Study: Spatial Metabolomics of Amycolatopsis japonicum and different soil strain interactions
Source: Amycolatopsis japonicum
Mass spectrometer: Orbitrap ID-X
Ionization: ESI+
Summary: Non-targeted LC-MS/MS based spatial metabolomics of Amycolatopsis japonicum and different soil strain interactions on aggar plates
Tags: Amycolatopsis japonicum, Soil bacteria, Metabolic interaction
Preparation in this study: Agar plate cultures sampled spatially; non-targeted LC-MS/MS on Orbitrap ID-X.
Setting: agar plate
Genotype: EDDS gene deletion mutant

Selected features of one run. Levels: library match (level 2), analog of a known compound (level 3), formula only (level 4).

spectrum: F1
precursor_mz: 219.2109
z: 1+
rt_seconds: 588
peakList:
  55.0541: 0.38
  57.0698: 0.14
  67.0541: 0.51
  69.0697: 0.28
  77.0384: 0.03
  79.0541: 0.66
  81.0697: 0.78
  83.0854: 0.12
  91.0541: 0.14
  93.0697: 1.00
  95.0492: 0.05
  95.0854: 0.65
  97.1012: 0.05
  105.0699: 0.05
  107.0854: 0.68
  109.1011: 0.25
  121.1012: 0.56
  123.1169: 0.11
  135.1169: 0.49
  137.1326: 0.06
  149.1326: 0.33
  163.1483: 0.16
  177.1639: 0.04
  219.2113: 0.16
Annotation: Composition C16H27+; not identified further.
Peak formulas, by exact mass: 55.0541 C4H7+; 57.0698 C4H9+; 67.0541 C5H7+; 69.0697 C5H9+; 79.0541 C6H7+; 81.0697 C6H9+; 83.0854 C6H11+; 91.0541 C7H7+; 93.0697 C7H9+; 95.0854 C7H11+; 97.1012 C7H13+; 105.0699 C8H9+; 107.0854 C8H11+; 109.1011 C8H13+; 121.1012 C9H13+ (C7H14 lost); 123.1169 C9H15+ (C7H12 lost); 135.1169 C10H15+ (C6H12 lost); 137.1326 C10H17+ (C6H10 lost); 149.1326 C11H17+ (C5H10 lost); 163.1483 C12H19+ (C4H8 lost); 177.1639 C13H21+ (C3H6 lost); 219.2113 C16H27+ precursor

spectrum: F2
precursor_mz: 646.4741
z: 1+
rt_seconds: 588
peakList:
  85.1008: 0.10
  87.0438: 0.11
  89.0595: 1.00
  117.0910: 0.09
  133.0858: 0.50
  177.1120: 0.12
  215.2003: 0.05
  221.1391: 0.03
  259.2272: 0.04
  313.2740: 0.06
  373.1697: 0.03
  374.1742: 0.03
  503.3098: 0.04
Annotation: Level 3: related to the [M+NH4]+ ion of Polidocanol, CCCCCCCCCCCCOCCOCCOCCOCCOCCOCCOCCOCCOCCO, with +CH2O2 (+46.0055 Da). (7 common, 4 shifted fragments) That gives C31H64O12 ([M+NH4]+). The scaffold is a hypothesis.
Peak formulas, by exact mass: 85.1008 C6H13+; 87.0438 C4H7O2+; 89.0595 C4H9O2+; 117.0910 C6H13O2+; 133.0858 C6H13O3+; 177.1120 C8H17O4+; 215.2003 C13H27O2+; 221.1391 C10H21O5+; 259.2272 C15H31O3+

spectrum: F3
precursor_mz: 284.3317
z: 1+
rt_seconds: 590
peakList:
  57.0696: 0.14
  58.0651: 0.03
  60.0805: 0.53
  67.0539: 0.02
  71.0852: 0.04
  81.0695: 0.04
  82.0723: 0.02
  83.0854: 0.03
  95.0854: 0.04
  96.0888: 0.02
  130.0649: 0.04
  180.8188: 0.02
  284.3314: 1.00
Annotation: Composition C19H42N+; not identified further. Class: Organonitrogen compounds.
Peak formulas, by exact mass: 57.0696 C4H9+; 58.0651 C3H8N+; 60.0805 C3H10N+; 71.0852 C5H11+; 83.0854 C6H11+; 284.3314 C19H42N+ precursor

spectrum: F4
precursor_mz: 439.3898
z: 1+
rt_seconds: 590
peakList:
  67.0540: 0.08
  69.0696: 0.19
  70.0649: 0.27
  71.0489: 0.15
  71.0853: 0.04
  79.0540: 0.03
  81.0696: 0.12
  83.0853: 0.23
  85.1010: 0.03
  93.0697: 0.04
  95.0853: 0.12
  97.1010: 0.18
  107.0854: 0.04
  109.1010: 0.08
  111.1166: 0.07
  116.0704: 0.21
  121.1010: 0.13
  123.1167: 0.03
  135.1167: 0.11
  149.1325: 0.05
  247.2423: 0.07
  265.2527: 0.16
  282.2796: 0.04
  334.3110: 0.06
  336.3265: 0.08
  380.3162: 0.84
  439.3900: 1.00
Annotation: Composition C26H51N2O3+; not identified further.
Peak formulas, by exact mass: 67.0540 C5H7+; 69.0696 C5H9+; 70.0649 C4H8N+; 71.0489 C4H7O+; 71.0853 C5H11+; 81.0696 C6H9+; 83.0853 C6H11+; 93.0697 C7H9+; 95.0853 C7H11+; 97.1010 C7H13+; 107.0854 C8H11+; 109.1010 C8H13+; 111.1166 C8H15+; 116.0704 C5H10NO2+; 121.1010 C9H13+; 135.1167 C10H15+; 149.1325 C11H17+; 247.2423 C18H31+; 265.2527 C18H33O+; 282.2796 C18H36NO+; 334.3110 C22H40NO+; 336.3265 C22H42NO+; 380.3162 C23H42NO3+ (C3H9N lost); 439.3900 C26H51N2O3+ precursor

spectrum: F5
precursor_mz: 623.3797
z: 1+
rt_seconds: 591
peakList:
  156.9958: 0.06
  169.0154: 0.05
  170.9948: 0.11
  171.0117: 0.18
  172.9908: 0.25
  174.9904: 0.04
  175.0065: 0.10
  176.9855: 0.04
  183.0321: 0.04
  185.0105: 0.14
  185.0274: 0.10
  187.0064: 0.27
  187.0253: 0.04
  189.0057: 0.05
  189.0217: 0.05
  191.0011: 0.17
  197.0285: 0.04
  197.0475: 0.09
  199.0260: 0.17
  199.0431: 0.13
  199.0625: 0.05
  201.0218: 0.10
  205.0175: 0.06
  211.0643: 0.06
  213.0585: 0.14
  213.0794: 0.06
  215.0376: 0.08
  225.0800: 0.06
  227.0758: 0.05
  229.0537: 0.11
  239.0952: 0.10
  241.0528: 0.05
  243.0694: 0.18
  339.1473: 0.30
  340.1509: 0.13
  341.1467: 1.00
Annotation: Not annotated.

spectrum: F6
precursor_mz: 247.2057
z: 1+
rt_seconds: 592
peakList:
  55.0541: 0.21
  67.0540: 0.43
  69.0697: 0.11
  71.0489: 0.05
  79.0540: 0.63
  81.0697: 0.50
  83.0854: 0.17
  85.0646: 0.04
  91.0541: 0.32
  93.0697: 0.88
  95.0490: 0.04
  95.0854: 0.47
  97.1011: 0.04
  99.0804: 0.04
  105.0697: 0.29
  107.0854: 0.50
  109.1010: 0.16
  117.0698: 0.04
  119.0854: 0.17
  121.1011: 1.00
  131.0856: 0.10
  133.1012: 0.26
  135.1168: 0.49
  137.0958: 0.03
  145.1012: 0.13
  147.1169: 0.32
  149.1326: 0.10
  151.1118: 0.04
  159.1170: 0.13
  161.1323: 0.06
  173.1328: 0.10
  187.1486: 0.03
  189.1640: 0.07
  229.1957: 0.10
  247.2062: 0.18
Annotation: Composition C17H27O+; not identified further.
Peak formulas, by exact mass: 55.0541 C4H7+; 67.0540 C5H7+; 69.0697 C5H9+; 71.0489 C4H7O+; 79.0540 C6H7+; 81.0697 C6H9+; 83.0854 C6H11+; 85.0646 C5H9O+; 91.0541 C7H7+; 93.0697 C7H9+; 95.0490 C6H7O+; 95.0854 C7H11+; 97.1011 C7H13+; 105.0697 C8H9+; 107.0854 C8H11+; 109.1010 C8H13+; 117.0698 C9H9+; 119.0854 C9H11+; 121.1011 C9H13+; 131.0856 C10H11+; 133.1012 C10H13+; 135.1168 C10H15+; 145.1012 C11H13+; 147.1169 C11H15+; 149.1326 C11H17+ (C6H10O lost); 151.1118 C10H15O+ (C7H12 lost); 159.1170 C12H15+ (C5H12O lost); 161.1323 C12H17+ (C5H10O lost); 173.1328 C13H17+ (C4H10O lost); 189.1640 C14H21+ (C3H6O lost); 229.1957 C17H25+ (H2O lost); 247.2062 C17H27O+ precursor

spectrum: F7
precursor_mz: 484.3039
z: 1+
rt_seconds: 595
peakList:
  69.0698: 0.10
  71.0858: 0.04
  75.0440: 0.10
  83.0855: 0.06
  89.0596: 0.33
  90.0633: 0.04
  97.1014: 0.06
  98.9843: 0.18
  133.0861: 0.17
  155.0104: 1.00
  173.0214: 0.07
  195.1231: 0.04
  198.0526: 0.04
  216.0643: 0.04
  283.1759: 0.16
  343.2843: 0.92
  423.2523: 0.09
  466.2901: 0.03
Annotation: Composition C22H47NO8P+; not identified further. Class: Glycerophospholipids.
Peak formulas, by exact mass: 69.0698 C5H9+; 75.0440 C3H7O2+; 83.0855 C6H11+; 89.0596 C4H9O2+; 97.1014 C7H13+; 98.9843 H4O4P+; 133.0861 C6H13O3+; 155.0104 C3H8O5P+; 173.0214 C3H10O6P+; 198.0526 C5H13NO5P+; 343.2843 C20H39O4+

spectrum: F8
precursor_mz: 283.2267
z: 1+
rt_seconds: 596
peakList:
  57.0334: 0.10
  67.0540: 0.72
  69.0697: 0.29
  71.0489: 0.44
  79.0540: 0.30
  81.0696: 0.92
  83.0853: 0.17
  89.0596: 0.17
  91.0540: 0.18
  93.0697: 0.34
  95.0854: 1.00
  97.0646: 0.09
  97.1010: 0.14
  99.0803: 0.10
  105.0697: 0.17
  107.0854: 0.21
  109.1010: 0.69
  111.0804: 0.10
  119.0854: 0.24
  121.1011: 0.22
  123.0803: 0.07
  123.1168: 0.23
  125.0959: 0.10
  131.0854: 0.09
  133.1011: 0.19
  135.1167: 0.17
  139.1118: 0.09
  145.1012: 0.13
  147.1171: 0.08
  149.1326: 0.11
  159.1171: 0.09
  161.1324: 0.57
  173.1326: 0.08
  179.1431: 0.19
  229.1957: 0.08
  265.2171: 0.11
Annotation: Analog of FA 18:2; mass difference +1.9793, +O -CH2. 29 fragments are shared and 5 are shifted. Ion C17H31O3+, neutral C17H30O3. The formula is firmer than the structure.
Peak formulas, by exact mass: 57.0334 C3H5O+; 67.0540 C5H7+; 69.0697 C5H9+; 71.0489 C4H7O+; 79.0540 C6H7+; 81.0696 C6H9+; 83.0853 C6H11+; 91.0540 C7H7+; 93.0697 C7H9+; 95.0854 C7H11+; 97.0646 C6H9O+; 97.1010 C7H13+; 99.0803 C6H11O+; 105.0697 C8H9+; 107.0854 C8H11+; 109.1010 C8H13+; 111.0804 C7H11O+; 119.0854 C9H11+; 121.1011 C9H13+; 123.0803 C8H11O+; 123.1168 C9H15+; 125.0959 C8H13O+; 131.0854 C10H11+; 133.1011 C10H13+; 135.1167 C10H15+; 139.1118 C9H15O+; 145.1012 C11H13+; 147.1171 C11H15+; 149.1326 C11H17+

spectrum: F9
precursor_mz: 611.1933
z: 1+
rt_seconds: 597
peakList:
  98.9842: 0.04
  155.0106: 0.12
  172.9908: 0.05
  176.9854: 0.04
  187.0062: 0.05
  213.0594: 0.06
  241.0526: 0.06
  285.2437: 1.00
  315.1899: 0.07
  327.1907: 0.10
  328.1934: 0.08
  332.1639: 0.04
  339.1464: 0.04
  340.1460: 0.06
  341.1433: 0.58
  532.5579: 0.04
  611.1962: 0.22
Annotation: No annotation.

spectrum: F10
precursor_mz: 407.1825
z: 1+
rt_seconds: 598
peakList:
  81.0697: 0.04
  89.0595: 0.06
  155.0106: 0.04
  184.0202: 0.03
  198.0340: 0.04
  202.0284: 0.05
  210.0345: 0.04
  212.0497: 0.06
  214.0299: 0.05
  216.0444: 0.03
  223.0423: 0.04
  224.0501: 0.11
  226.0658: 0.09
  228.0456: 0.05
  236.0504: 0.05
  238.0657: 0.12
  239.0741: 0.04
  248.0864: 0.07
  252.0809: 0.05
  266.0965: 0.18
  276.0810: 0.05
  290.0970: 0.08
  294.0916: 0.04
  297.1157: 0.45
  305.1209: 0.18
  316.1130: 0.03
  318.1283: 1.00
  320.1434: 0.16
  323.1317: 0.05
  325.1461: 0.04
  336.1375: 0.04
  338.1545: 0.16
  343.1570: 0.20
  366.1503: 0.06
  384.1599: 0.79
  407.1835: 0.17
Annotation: No confident match or formula.

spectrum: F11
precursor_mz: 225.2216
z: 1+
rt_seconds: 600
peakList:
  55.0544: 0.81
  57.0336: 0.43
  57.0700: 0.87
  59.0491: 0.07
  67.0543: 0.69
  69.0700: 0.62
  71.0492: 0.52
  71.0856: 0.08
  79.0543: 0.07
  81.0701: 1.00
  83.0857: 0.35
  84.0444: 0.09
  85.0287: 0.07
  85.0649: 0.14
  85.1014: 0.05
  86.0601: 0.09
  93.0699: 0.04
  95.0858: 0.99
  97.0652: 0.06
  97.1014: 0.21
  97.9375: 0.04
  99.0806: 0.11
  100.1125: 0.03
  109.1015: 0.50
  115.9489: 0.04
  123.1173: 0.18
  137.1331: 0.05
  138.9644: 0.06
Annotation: Composition C15H29O+; not identified further.
Peak formulas, by exact mass: 55.0544 C4H7+; 57.0336 C3H5O+; 57.0700 C4H9+; 59.0491 C3H7O+; 67.0543 C5H7+; 69.0700 C5H9+; 71.0492 C4H7O+; 71.0856 C5H11+; 79.0543 C6H7+; 81.0701 C6H9+; 83.0857 C6H11+; 85.0649 C5H9O+; 85.1014 C6H13+; 95.0858 C7H11+; 97.0652 C6H9O+; 97.1014 C7H13+; 99.0806 C6H11O+; 109.1015 C8H13+; 123.1173 C9H15+; 137.1331 C10H17+ (C5H12O lost)

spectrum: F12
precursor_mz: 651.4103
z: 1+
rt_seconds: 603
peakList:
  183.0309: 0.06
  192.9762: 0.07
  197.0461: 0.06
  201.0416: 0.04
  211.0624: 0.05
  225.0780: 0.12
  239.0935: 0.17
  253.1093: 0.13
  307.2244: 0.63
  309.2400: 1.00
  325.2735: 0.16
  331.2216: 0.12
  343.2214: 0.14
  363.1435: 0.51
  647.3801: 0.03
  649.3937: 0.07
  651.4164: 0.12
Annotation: Not annotated.

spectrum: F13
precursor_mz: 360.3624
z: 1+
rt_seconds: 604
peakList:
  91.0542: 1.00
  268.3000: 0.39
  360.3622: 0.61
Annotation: Cetalkonium, CCCCCCCCCCCCCCCC[N+](C)(C)Cc1ccccc1 or a close isomer (C25H46N, [M]+). Class: Benzene and substituted derivatives.
Peak formulas, by exact mass: 91.0542 C7H7+; 268.3000 C18H38N+ (C7H8 lost); 360.3622 C25H46N+ precursor
Ranked candidates for C25H46N [M]+: 0.97 Cetalkonium, CCCCCCCCCCCCCCCC[N+](C)(C)Cc1ccccc1; 0.03 something else

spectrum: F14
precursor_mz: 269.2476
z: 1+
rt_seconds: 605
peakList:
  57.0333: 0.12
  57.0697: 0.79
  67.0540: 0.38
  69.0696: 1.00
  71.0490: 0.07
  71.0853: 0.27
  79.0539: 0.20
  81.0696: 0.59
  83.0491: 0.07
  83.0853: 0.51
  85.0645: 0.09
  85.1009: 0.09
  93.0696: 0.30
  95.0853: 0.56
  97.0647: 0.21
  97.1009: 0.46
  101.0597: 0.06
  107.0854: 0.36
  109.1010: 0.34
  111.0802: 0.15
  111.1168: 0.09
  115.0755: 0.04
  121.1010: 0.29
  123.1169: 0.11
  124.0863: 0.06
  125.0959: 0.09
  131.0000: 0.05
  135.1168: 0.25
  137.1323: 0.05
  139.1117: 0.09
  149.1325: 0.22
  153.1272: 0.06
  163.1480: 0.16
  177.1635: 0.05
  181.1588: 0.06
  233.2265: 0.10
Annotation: Composition C17H33O2+; not identified further. Class: Fatty Acyls.
Peak formulas, by exact mass: 57.0333 C3H5O+; 57.0697 C4H9+; 67.0540 C5H7+; 69.0696 C5H9+; 71.0490 C4H7O+; 71.0853 C5H11+; 79.0539 C6H7+; 81.0696 C6H9+; 83.0491 C5H7O+; 83.0853 C6H11+; 85.0645 C5H9O+; 85.1009 C6H13+; 93.0696 C7H9+; 95.0853 C7H11+; 97.0647 C6H9O+; 97.1009 C7H13+; 101.0597 C5H9O2+; 107.0854 C8H11+; 109.1010 C8H13+; 111.0802 C7H11O+; 111.1168 C8H15+; 115.0755 C6H11O2+; 121.1010 C9H13+; 123.1169 C9H15+; 125.0959 C8H13O+; 135.1168 C10H15+; 137.1323 C10H17+; 139.1117 C9H15O+; 153.1272 C10H17O+; 181.1588 C12H21O+ (C5H12O lost); 233.2265 C17H29+ (2 H2O lost)
Ranked candidates for C17H34O3 [M+H-H2O]+: 0.07 methyl 7-hydroxyhexadecanoate, CCCCCCCCCC(O)CCCCCC(=O)OC; 0.07 methyl 10-hydroxyhexadecanoate, CCCCCCC(O)CCCCCCCCC(=O)OC; 0.06 methyl 8-hydroxyhexadecanoate, CCCCCCCCC(O)CCCCCCC(=O)OC; 0.05 methyl 6-hydroxyhexadecanoate, CCCCCCCCCCC(O)CCCCC(=O)OC; 0.03 methyl 9-hydroxyhexadecanoate, CCCCCCCC(O)CCCCCCCC(=O)OC; 0.72 something else

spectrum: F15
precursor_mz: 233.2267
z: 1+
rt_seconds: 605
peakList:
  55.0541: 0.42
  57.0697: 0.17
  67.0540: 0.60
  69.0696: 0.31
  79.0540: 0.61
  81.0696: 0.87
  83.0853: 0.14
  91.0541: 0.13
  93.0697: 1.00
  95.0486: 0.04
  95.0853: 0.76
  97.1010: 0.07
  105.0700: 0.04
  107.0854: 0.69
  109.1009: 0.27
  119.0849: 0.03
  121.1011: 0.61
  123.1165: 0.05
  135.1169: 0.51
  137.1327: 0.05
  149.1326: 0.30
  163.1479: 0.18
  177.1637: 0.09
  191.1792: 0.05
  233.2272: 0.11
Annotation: Composition C17H29+; not identified further.
Peak formulas, by exact mass: 55.0541 C4H7+; 57.0697 C4H9+; 67.0540 C5H7+; 69.0696 C5H9+; 79.0540 C6H7+; 81.0696 C6H9+; 83.0853 C6H11+; 91.0541 C7H7+; 93.0697 C7H9+; 95.0853 C7H11+; 97.1010 C7H13+; 105.0700 C8H9+; 107.0854 C8H11+; 109.1009 C8H13+; 121.1011 C9H13+; 123.1165 C9H15+; 135.1169 C10H15+ (C7H14 lost); 137.1327 C10H17+ (C7H12 lost); 149.1326 C11H17+ (C6H12 lost); 163.1479 C12H19+ (C5H10 lost); 177.1637 C13H21+ (C4H8 lost); 191.1792 C14H23+ (C3H6 lost); 233.2272 C17H29+ precursor

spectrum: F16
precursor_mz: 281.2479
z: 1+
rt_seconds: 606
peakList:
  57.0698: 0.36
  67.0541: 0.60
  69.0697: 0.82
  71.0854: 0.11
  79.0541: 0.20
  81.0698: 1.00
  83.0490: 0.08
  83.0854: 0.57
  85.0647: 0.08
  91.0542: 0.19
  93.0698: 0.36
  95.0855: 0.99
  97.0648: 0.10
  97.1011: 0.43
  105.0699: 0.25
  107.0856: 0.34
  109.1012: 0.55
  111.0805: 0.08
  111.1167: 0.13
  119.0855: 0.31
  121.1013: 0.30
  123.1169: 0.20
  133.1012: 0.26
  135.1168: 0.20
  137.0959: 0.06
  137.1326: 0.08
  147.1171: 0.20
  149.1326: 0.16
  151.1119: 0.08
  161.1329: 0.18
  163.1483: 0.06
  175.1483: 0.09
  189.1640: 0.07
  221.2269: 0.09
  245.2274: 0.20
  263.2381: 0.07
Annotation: C18H32O2, seen as [M+H]+: FA 18:2. Compound class: fatty acid.
Peak formulas, by exact mass: 57.0698 C4H9+; 67.0541 C5H7+; 69.0697 C5H9+; 71.0854 C5H11+; 79.0541 C6H7+; 81.0698 C6H9+; 83.0490 C5H7O+; 83.0854 C6H11+; 85.0647 C5H9O+; 91.0542 C7H7+; 93.0698 C7H9+; 95.0855 C7H11+; 97.0648 C6H9O+; 97.1011 C7H13+; 105.0699 C8H9+; 107.0856 C8H11+; 109.1012 C8H13+; 111.0805 C7H11O+; 111.1167 C8H15+; 119.0855 C9H11+; 121.1013 C9H13+; 123.1169 C9H15+; 133.1012 C10H13+; 135.1168 C10H15+; 137.0959 C9H13O+; 137.1326 C10H17+; 147.1171 C11H15+; 149.1326 C11H17+

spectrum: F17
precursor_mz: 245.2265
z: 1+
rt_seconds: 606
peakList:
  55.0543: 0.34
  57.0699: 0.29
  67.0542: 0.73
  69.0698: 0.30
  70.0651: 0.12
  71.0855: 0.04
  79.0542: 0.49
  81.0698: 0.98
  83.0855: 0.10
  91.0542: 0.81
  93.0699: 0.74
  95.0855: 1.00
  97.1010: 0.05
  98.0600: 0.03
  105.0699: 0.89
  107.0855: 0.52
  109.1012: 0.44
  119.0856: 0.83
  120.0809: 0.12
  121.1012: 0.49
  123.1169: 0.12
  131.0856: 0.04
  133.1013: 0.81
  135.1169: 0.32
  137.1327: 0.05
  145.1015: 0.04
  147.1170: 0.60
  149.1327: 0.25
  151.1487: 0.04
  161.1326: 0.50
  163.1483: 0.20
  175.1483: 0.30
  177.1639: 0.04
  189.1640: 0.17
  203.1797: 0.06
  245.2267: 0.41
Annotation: Level 4: C18H29+. May be an in-source fragment of F16.
Peak formulas, by exact mass: 55.0543 C4H7+; 57.0699 C4H9+; 67.0542 C5H7+; 69.0698 C5H9+; 71.0855 C5H11+; 79.0542 C6H7+; 81.0698 C6H9+; 83.0855 C6H11+; 91.0542 C7H7+; 93.0699 C7H9+; 95.0855 C7H11+; 97.1010 C7H13+; 105.0699 C8H9+; 107.0855 C8H11+; 109.1012 C8H13+; 119.0856 C9H11+; 121.1012 C9H13+; 123.1169 C9H15+; 131.0856 C10H11+; 133.1013 C10H13+; 135.1169 C10H15+; 137.1327 C10H17+; 147.1170 C11H15+ (C7H14 lost); 149.1327 C11H17+ (C7H12 lost); 161.1326 C12H17+ (C6H12 lost); 163.1483 C12H19+ (C6H10 lost); 175.1483 C13H19+ (C5H10 lost); 177.1639 C13H21+ (C5H8 lost); 189.1640 C14H21+ (C4H8 lost); 203.1797 C15H23+ (C3H6 lost); 245.2267 C18H29+ precursor

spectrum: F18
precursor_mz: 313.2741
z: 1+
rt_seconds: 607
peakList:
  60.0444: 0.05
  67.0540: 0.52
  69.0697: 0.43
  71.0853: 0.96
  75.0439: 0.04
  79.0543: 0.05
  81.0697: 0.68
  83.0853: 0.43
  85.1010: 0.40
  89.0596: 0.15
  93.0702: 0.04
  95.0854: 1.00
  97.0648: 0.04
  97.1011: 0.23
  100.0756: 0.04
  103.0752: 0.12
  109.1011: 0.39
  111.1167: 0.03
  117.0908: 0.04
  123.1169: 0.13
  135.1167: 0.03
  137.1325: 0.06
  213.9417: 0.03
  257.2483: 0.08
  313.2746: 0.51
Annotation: Composition C19H37O3+; not identified further. Class: Glycerolipids.
Peak formulas, by exact mass: 67.0540 C5H7+; 69.0697 C5H9+; 71.0853 C5H11+; 75.0439 C3H7O2+; 79.0543 C6H7+; 81.0697 C6H9+; 83.0853 C6H11+; 85.1010 C6H13+; 93.0702 C7H9+; 95.0854 C7H11+; 97.1011 C7H13+; 103.0752 C5H11O2+; 109.1011 C8H13+; 117.0908 C6H13O2+; 123.1169 C9H15+; 137.1325 C10H17+; 313.2746 C19H37O3+ precursor
